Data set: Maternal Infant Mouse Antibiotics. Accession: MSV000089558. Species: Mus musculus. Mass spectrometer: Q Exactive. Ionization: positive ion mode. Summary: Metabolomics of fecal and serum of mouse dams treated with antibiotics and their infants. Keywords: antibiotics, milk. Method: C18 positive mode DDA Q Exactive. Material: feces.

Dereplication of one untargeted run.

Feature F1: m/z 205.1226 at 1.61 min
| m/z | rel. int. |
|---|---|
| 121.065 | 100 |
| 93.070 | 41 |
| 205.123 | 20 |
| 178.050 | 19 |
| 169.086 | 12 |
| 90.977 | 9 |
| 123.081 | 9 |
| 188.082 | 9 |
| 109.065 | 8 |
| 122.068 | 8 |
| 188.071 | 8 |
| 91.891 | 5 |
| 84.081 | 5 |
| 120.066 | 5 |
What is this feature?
Composition C13H17O2+; not identified further. Estimated probability 0.99.
Fragment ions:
- 93.070 C7H9+ (C6H8O2 lost)
- 109.065 C7H9O+ (C6H8O lost)
- 121.065 C8H9O+ (C5H8O lost)
- 123.081 C8H11O+ (C5H6O lost)
- 205.123 C13H17O2+ precursor

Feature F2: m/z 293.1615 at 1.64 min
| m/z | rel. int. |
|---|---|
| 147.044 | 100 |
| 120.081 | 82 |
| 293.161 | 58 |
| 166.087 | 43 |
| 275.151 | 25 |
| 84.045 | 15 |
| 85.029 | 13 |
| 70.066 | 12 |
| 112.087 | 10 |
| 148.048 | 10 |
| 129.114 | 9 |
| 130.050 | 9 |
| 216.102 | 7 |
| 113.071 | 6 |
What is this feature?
C14H21N4O3+; most likely C14H20N4O3 as [M+H]+. No structure assigned. Estimated probability 0.79.
Candidates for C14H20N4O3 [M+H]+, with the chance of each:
- N=C(N)NCC(O)CCNC(=O)C=Cc1ccc(O)cc1: 0.44
- NC(N)=NCCC(O)CNC(=O)C=Cc1ccc(O)cc1: 0.09
- none of these: 0.47
Fragment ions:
- 70.066 C4H8N+
- 84.045 C4H6NO+
- 85.029 C4H5O2+
- 112.087 C5H10N3+ (C9H11NO3 lost)
- 113.071 C5H9N2O+ (C9H12N2O2 lost)
- 120.081 C8H10N+ (C6H11N3O3 lost)
- 129.114 C5H13N4+ (C9H8O3 lost)
- 130.050 C5H8NO3+ (C9H13N3 lost)
- 147.044 C9H7O2+ (C5H14N4O lost)
- 166.087 C9H12NO2+ (C5H9N3O lost)
- 216.102 C13H14NO2+ (CH7N3O lost)
- 275.151 C14H19N4O2+ (H2O lost)
- 293.161 C14H21N4O3+ precursor

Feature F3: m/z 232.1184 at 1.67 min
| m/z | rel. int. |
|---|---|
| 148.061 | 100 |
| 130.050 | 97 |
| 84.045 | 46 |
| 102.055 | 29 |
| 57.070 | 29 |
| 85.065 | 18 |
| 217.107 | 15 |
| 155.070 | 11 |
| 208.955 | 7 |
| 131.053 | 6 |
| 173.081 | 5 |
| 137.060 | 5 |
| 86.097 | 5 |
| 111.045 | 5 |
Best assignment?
C10H18NO5+; most likely C10H17NO5 as [M+H]+. No structure assigned. Likely class: Carboxylic acids and derivatives. Estimated probability 0.97.
Candidates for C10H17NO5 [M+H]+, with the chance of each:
- CC(C)CC(=O)NC(CCC(=O)O)C(=O)O: 0.32
- Glu-C5:0, CCCCC(=O)NC(CCC(=O)O)C(=O)O (in silico): 0.03
- none of these: 0.65
Fragment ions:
- 57.070 C4H9+ (C6H9NO5 lost)
- 84.045 C4H6NO+ (C6H12O4 lost)
- 85.065 C5H9O+ (C5H9NO4 lost)
- 86.097 C5H12N+ (C5H6O5 lost)
- 102.055 C4H8NO2+ (C6H10O3 lost)
- 111.045 C6H7O2+ (C4H11NO3 lost)
- 130.050 C5H8NO3+ (C5H10O2 lost)
- 137.060 C8H9O2+ (C2H9NO3 lost)
- 148.061 C5H10NO4+ (C5H8O lost)
- 155.070 C8H11O3+ (C2H7NO2 lost)
- 173.081 C8H13O4+ (C2H5NO lost)

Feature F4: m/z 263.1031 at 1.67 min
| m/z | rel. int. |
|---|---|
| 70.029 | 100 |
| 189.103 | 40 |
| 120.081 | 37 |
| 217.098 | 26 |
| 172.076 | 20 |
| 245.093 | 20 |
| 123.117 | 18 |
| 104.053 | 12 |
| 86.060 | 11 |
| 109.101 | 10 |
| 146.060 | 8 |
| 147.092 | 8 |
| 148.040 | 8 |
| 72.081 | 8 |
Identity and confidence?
C13H15N2O4+; most likely C13H14N2O4 as [M+H]+. No structure assigned. Likely class: Carboxylic acids and derivatives. Estimated probability 0.95.
Candidates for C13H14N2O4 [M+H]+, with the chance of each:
- O=C(O)CC1NC(=O)C(Cc2ccccc2)NC1=O: 0.24
- 2-(3-amino-2,5-dioxopyrrolidin-1-yl)-3-phenylpropanoic acid, NC1CC(=O)N(C(Cc2ccccc2)C(=O)O)C1=O: 0.04
- 6-amino-3-benzyl-1,4-oxazocane-2,5,8-trione, NC1CC(=O)OC(=O)C(Cc2ccccc2)NC1=O: 0.04
- 5-benzyl-1-methyl-3,6-dioxopiperazine-2-carboxylic acid, CN1C(=O)C(Cc2ccccc2)NC(=O)C1C(=O)O: 0.04
- none of these: 0.64
Fragment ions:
- 70.029 C3H4NO+ (C10H11NO3 lost)
- 72.081 C4H10N+ (C9H5NO4 lost)
- 86.060 C4H8NO+ (C9H7NO3 lost)
- 120.081 C8H10N+ (C5H5NO4 lost)
- 146.060 C9H8NO+ (C4H7NO3 lost)
- 147.092 C9H11N2+ (C4H4O4 lost)
- 148.040 C8H6NO2+ (C5H9NO2 lost)
- 172.076 C11H10NO+ (C2H5NO3 lost)
- 189.103 C11H13N2O+ (C2H2O3 lost)
- 217.098 C12H13N2O2+ (CH2O2 lost)
- 245.093 C13H13N2O3+ (H2O lost)

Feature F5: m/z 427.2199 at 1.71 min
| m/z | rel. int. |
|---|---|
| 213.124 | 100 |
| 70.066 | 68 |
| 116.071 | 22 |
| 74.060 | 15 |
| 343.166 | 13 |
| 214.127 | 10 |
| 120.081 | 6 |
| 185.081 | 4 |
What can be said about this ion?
C19H31N4O7+; most likely C19H30N4O7 as [M+H]+. No structure assigned. Likely class: Polypeptides. Estimated probability 0.95.
Candidates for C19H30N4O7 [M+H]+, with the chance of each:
- CC(=O)NC(C)C(=O)NC(C(=O)N1CCCC1C(=O)N1CCCC1C(=O)O)C(C)O (in silico): 0.20
- none of these: 0.80
Fragment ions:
- 70.066 C4H8N+
- 74.060 C3H8NO+
- 116.071 C5H10NO2+
- 120.081 C8H10N+
- 185.081 C9H13O4+
- 213.124 C10H17N2O3+

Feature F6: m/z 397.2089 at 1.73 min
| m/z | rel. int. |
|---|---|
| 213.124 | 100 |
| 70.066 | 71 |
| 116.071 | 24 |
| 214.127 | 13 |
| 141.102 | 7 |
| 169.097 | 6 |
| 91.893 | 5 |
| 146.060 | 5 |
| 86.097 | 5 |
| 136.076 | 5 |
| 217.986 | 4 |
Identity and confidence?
C18H29N4O6+; most likely C18H28N4O6 as [M+H]+. No structure assigned. Likely class: Polypeptides. Estimated probability 0.98.
Candidates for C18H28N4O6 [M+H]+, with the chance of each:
- CC(=O)NC(C)C(=O)NC(C)C(=O)N1CCCC1C(=O)N1CCCC1C(=O)O (in silico): 0.13
- none of these: 0.87
Fragment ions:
- 70.066 C4H8N+
- 86.097 C5H12N+
- 116.071 C5H10NO2+
- 136.076 C8H10NO+
- 141.102 C7H13N2O+
- 146.060 C9H8NO+
- 169.097 C8H13N2O2+
- 213.124 C10H17N2O3+ (C8H12N2O3 lost)

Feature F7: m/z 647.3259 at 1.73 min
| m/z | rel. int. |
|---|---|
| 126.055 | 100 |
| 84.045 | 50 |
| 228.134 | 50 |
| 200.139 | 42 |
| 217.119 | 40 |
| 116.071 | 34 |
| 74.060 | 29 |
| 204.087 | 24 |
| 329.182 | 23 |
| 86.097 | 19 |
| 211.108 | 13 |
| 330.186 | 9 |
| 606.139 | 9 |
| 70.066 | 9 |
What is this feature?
C27H47N6O12+; most likely C27H46N6O12 as [M+H]+. No structure assigned. Likely class: Carboxylic acids and derivatives. Estimated probability 0.96.
Candidates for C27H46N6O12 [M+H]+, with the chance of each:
- CC(=O)NC1C(NC(=O)CC(N)C(=O)NC(CC(C)C)C(=O)NC(C(=O)N2CCCC2C(=O)O)C(C)O)OC(CO)C(O)C1O (in silico): 0.09
- CC(=O)NC1C(OC(C)C(NC(=O)C(CC(C)C)NC(=O)C(N)CC(N)=O)C(=O)N2CCCC2C(=O)O)OC(CO)C(O)C1O (in silico): 0.03
- none of these: 0.88
Fragment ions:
- 70.066 C4H8N+
- 74.060 C3H8NO+
- 84.045 C4H6NO+
- 86.097 C5H12N+
- 116.071 C5H10NO2+
- 126.055 C6H8NO2+
- 200.139 C9H18N3O2+
- 204.087 C8H14NO5+
- 211.108 C10H15N2O3+
- 217.119 C9H17N2O4+
- 228.134 C10H18N3O3+
- 329.182 C14H25N4O5+

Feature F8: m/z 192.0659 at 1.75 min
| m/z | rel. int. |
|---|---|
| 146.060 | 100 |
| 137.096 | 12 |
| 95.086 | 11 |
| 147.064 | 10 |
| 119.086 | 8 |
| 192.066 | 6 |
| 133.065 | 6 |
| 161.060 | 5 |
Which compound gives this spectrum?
C10H10NO3+; most likely C10H9NO3 as [M+H]+. No structure assigned. Likely class: Indoles and derivatives. Estimated probability 0.95.
Candidates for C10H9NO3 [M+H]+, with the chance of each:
- 5-hydroxyindole-3-acetic acid, O=C(O)Cc1c[nH]c2ccc(O)cc12: 0.07
- (2-oxo-2,3-dihydro-1H-indol-3-yl)acetic acid, O=C(O)CC1C(O)=Nc2ccccc21: 0.03
- none of these: 0.90
Fragment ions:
- 133.065 C9H9O+ (CHNO2 lost)
- 146.060 C9H8NO+ (CH2O2 lost)
- 192.066 C10H10NO3+ precursor

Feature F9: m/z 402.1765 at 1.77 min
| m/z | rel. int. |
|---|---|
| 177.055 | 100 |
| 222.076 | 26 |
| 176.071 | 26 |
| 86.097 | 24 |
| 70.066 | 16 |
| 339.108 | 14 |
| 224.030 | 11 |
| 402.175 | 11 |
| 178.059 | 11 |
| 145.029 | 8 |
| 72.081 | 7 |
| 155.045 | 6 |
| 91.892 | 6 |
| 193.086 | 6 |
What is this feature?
Composition C18H28NO9+; not identified further. Likely class: Cinnamic acids and derivatives. Estimated probability 0.94.
Fragment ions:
- 145.029 C9H5O2+
- 176.071 C10H10NO2+
- 177.055 C10H9O3+
- 193.086 C11H13O3+
- 222.076 C11H12NO4+ (C7H16O5 lost)
- 339.108 C16H19O8+ (C2H9NO lost)
- 402.175 C18H28NO9+ precursor

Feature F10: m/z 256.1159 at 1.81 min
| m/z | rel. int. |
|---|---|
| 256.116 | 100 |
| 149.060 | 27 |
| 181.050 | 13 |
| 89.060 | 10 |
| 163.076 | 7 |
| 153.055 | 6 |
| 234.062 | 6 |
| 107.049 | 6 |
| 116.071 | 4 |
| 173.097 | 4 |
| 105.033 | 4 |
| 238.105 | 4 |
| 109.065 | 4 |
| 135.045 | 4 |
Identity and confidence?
Composition C10H19NNaO5+; not identified further. Another ion of the same compound would help confirm this. Estimated probability 0.93.
Fragment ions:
- 89.060 C4H9O2+ (C6H10NNaO3 lost)
- 105.033 C7H5O+ (C3H14NNaO4 lost)
- 107.049 C7H7O+ (C3H12NNaO4 lost)
- 109.065 C7H9O+ (C3H10NNaO4 lost)
- 116.071 C5H10NO2+ (C5H9NaO3 lost)
- 135.045 C8H7O2+ (C2H12NNaO3 lost)
- 149.060 C9H9O2+ (CH10NNaO3 lost)
- 153.055 C8H9O3+ (C2H10NNaO2 lost)
- 163.076 C10H11O2+ (H8NNaO3 lost)
- 238.105 C10H17NNaO4+ (H2O lost)
- 256.116 C10H19NNaO5+ precursor

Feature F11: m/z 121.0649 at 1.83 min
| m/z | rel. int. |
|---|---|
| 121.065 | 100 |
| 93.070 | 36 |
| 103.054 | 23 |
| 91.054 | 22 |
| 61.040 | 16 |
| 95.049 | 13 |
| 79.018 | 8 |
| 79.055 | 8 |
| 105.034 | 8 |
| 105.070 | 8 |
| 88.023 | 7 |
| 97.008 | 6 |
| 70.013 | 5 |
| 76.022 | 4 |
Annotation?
Composition C8H9O+; not identified further. Estimated probability 1.00.
Fragment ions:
- 79.018 C5H3O+ (C3H6 lost)
- 79.055 C6H7+ (C2H2O lost)
- 91.054 C7H7+ (CH2O lost)
- 93.070 C7H9+ (CO lost)
- 95.049 C6H7O+ (C2H2 lost)
- 103.054 C8H7+ (H2O lost)
- 105.034 C7H5O+ (CH4 lost)
- 121.065 C8H9O+ precursor

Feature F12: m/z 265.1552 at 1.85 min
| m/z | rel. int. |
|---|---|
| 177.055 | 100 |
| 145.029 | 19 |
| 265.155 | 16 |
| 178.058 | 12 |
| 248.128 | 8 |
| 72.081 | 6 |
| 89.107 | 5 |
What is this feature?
Feruloylputrescine, C14H20N2O3, [M+H]+, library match (level 2). SMILES COc1cc(C=CC(=O)NCCCCN)ccc1O. (Phenylpropanoids and polyketides > Cinnamic acids and derivatives).
Fragment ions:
- 72.081 C4H10N+ from *CCCCN
- 89.107 C4H13N2+ from *NCCCCN
- 145.029 C9H5O2+ (C5H16N2O lost)
- 177.055 C10H9O3+ feruloyl acylium
- 248.128 C14H18NO3+ (NH3 lost)
- 265.155 C14H21N2O3+ precursor
